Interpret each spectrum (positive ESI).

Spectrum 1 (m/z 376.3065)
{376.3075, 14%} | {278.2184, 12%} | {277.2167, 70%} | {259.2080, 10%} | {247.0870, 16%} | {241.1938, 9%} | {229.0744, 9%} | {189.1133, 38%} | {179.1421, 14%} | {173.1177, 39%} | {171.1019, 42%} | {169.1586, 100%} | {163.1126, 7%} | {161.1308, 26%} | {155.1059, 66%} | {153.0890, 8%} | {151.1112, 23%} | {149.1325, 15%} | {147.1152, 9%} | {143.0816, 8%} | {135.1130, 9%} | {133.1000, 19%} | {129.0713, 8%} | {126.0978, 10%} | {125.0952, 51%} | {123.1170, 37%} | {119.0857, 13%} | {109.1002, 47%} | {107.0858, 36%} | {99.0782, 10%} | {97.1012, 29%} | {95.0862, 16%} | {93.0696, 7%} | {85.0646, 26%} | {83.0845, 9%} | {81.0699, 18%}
C20H42NO5+; most likely C20H38O5 as [M+NH4]+. No structure assigned. Likely class: Fatty Acyls. Confidence 0.93. RT 372 s.
Peaks: 81.0699: C6H9+; 83.0845: C6H11+; 85.0646: C5H9O+; 93.0696: C7H9+; 95.0862: C7H11+; 97.1012: C7H13+; 107.0858: C8H11+; 109.1002: C8H13+; 119.0857: C9H11+; 123.1170: C9H15+; 125.0952: C8H13O+; 149.1325: C11H17+; 151.1112: C10H15O+; 155.1059: C9H15O2+; 163.1126: C11H15O+; 169.1586: C11H21O+; 171.1019: C9H15O3+; 173.1177: C9H17O3+; 179.1421: C12H19O+; 277.2167: C18H29O2+ loss of C2H13NO3; 376.3075: C20H42NO5+ (precursor)

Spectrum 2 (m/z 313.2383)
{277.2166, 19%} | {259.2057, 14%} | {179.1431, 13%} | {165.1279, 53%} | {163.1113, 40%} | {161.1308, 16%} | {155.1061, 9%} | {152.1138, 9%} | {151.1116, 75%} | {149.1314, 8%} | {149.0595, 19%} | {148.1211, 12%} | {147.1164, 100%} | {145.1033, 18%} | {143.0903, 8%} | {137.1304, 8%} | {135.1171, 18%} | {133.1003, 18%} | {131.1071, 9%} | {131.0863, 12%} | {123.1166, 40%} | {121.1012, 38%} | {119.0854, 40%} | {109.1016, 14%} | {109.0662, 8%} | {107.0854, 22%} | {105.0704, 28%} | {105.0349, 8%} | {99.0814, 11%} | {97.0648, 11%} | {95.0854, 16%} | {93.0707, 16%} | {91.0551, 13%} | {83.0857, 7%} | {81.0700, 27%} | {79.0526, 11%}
Ion formula C18H33O4+; adduct and structure open. Confidence 0.99. RT 374 s.
Peaks: 81.0700: C6H9+; 83.0857: C6H11+; 91.0551: C7H7+; 93.0707: C7H9+; 95.0854: C7H11+; 97.0648: C6H9O+; 99.0814: C6H11O+; 105.0704: C8H9+; 107.0854: C8H11+; 109.1016: C8H13+; 119.0854: C9H11+; 121.1012: C9H13+; 123.1166: C9H15+; 131.0863: C10H11+; 131.1071: C7H15O2+; 133.1003: C10H13+; 135.1171: C10H15+; 147.1164: C11H15+; 149.0595: C9H9O2+; 149.1314: C11H17+; 151.1116: C10H15O+; 155.1061: C9H15O2+; 163.1113: C11H15O+; 165.1279: C11H17O+; 179.1431: C12H19O+; 259.2057: C18H27O+ loss of 3 H2O; 277.2166: C18H29O2+ loss of 2 H2O

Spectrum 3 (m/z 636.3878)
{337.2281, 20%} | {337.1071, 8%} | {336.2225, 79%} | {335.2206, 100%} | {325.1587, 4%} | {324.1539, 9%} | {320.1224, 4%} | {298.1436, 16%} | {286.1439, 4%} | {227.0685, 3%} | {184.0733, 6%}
Unknown. RT 376 s.

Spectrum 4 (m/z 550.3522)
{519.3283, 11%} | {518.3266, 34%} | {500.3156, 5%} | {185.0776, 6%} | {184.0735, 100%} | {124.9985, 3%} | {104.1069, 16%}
Ion formula C27H53NO8P+; adduct and structure open. Likely class: Glycerophospholipids. Confidence 0.99. RT 387 s.
Peaks: 104.1069: C5H14NO+; 184.0735: C5H15NO4P+

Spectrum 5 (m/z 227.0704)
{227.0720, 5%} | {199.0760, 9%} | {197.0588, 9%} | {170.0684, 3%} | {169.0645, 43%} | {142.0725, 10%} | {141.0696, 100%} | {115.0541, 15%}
Ion formula C14H11O3+; adduct and structure open. Confidence 0.99. RT 392 s.
Peaks: 115.0541: C9H7+; 141.0696: C11H9+ loss of C3H2O3; 169.0645: C12H9O+ loss of C2H2O2; 197.0588: C13H9O2+ loss of CH2O; 199.0760: C13H11O2+ loss of CO; 227.0720: C14H11O3+ (precursor)

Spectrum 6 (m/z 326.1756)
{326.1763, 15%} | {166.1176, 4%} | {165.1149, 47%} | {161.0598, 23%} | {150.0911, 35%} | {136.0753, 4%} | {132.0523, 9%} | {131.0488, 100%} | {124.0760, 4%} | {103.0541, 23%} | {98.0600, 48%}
Ion formula C20H24NO3+; adduct and structure open. Likely class: Benzodioxoles. Confidence 1.00. RT 398 s.
Peaks: 98.0600: C5H8NO+; 103.0541: C8H7+; 124.0760: C7H10NO+; 131.0488: C9H7O+; 150.0911: C9H12NO+; 161.0598: C10H9O2+; 165.1149: C10H15NO+•; 326.1763: C20H24NO3+ (precursor)

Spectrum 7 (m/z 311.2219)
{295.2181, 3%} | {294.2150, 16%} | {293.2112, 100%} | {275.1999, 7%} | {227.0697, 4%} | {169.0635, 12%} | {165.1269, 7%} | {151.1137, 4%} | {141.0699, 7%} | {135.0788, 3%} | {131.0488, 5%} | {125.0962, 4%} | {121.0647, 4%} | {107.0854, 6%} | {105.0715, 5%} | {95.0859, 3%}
C18H31O4+; most likely C18H30O4 as [M+H]+. No structure assigned. Confidence 0.93. RT 407 s.
Peaks: 107.0854: C8H11+; 121.0647: C8H9O+; 131.0488: C9H7O+; 141.0699: C11H9+; 165.1269: C11H17O+; 275.1999: C18H27O2+ loss of 2 H2O; 293.2112: C18H29O3+ loss of H2O

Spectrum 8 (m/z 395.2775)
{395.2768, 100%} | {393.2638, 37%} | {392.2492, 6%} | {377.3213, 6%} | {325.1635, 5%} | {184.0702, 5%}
Unknown. RT 411 s.

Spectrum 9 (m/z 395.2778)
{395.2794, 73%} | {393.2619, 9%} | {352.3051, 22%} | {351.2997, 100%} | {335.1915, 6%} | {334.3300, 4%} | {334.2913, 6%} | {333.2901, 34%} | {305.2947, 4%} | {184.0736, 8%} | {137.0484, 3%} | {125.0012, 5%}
Not annotated. RT 418 s.

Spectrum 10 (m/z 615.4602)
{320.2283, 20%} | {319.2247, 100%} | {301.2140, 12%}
Ion formula C36H64NaO6+; adduct and structure open. Likely class: Fatty Acyls. Confidence 0.96. RT 425 s.
Peaks: 301.2140: C18H30NaO2+; 319.2247: C18H32NaO3+

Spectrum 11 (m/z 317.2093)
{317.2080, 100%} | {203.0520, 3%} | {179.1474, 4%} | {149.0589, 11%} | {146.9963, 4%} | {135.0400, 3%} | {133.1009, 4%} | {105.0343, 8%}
Ion formula C18H30NaO3+; adduct and structure open. Another ion of the same compound would help confirm this. Confidence 0.98. RT 434 s.
Peaks: 105.0343: C7H5O+; 133.1009: C10H13+; 149.0589: C9H9O2+; 317.2080: C18H30NaO3+ (precursor)

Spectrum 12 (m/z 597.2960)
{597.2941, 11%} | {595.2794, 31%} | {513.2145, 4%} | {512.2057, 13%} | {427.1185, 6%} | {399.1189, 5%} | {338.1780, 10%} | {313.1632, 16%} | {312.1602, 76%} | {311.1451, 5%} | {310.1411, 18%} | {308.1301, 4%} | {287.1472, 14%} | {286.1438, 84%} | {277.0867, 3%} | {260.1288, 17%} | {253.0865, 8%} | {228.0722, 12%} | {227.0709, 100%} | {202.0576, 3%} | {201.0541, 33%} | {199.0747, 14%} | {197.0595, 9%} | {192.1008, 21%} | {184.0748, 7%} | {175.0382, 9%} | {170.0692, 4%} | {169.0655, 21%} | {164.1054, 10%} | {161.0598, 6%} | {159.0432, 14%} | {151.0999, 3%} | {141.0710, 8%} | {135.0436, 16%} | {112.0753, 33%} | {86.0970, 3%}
C36H41N2O6+; most likely C36H40N2O6 as [M+H]+. No structure assigned. Likely class: Benzodioxoles. Confidence 0.98. RT 441 s.
Candidates for C36H40N2O6 [M+H]+, with the chance of each: O=C(C1C=CC(C=Cc2ccc3c(c2)OCO3)C(C=Cc2ccc3c(c2)OCO3)C1C(=O)N1CCCCC1)N1CCCCC1: 0.07; Pipercyclobutanamide B, O=C(C=CC1C(C=CC=Cc2ccc3c(c2)OCO3)C(C(=O)N2CCCCC2)C1c1ccc2c(c1)OCO2)N1CCCCC1: 0.05; O=C(C=CC1C(C=Cc2ccc3c(c2)OCO3)C(C=Cc2ccc3c(c2)OCO3)C1C(=O)N1CCCCC1)N1CCCCC1: 0.04; O=C(C=CC1C(C=Cc2ccc3c(c2)OCO3)C(C=CC(=O)N2CCCCC2)C1c1ccc2c(c1)OCO2)N1CCCCC1 (in silico): 0.04; something else: 0.80
Peaks: 112.0753: C6H10NO+; 135.0436: C8H7O2+; 159.0432: C10H7O2+; 161.0598: C10H9O2+; 169.0655: C12H9O+; 175.0382: C10H7O3+; 184.0748: C12H10NO+; 192.1008: C11H14NO2+; 197.0595: C13H9O2+; 199.0747: C13H11O2+; 201.0541: C12H9O3+; 227.0709: C14H11O3+; 253.0865: C16H13O3+; 260.1288: C15H18NO3+; 286.1438: C17H20NO3+; 310.1411: C16H22O6+•; 312.1602: C19H22NO3+; 338.1780: C24H22N2+•; 427.1185: C26H19O6+; 512.2057: C31H30NO6+ loss of C5H11N; 597.2941: C36H41N2O6+ (precursor)

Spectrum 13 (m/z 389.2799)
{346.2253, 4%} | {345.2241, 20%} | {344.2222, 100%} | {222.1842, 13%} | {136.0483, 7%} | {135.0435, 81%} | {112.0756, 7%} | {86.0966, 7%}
C23H37N2O3+; most likely C23H33NO3 as [M+NH4]+. No structure assigned. Likely class: Benzodioxoles. Confidence 0.90. RT 444 s.
Candidates for C23H33NO3 [M+NH4]+, with the chance of each: 11-(1,3-benzodioxol-5-yl)-1-piperidin-1-ylundec-10-en-1-one, O=C(CCCCCCCCC=Cc1ccc2c(c1)OCO2)N1CCCCC1 (in silico): 0.21; something else: 0.79
Peaks: 86.0966: C5H12N+; 112.0756: C6H10NO+; 135.0435: C8H7O2+; 222.1842: C14H24NO+; 344.2222: C21H30NO3+ loss of C2H7N

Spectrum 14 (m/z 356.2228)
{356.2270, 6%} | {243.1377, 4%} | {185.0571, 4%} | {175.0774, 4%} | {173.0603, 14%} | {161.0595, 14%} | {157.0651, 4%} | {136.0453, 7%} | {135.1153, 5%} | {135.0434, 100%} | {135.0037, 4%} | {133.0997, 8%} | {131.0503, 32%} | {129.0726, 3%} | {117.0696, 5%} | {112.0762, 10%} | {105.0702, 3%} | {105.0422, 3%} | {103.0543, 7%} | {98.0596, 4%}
Ion formula C22H30NO3+; adduct and structure open. Likely class: Benzodioxoles. Confidence 1.00. RT 447 s.
Peaks: 103.0543: C8H7+; 112.0762: C6H10NO+; 117.0696: C9H9+; 135.0434: C8H7O2+; 157.0651: C11H9O+; 161.0595: C10H9O2+; 173.0603: C11H9O2+; 243.1377: C16H19O2+

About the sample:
Source given for the study: food metagenome
Mass spectrometer: maXis
Material: food and beverage
Method: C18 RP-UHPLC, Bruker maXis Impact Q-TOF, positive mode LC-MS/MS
Extract: ethanol
Project: Global Foodomics dataset 3500
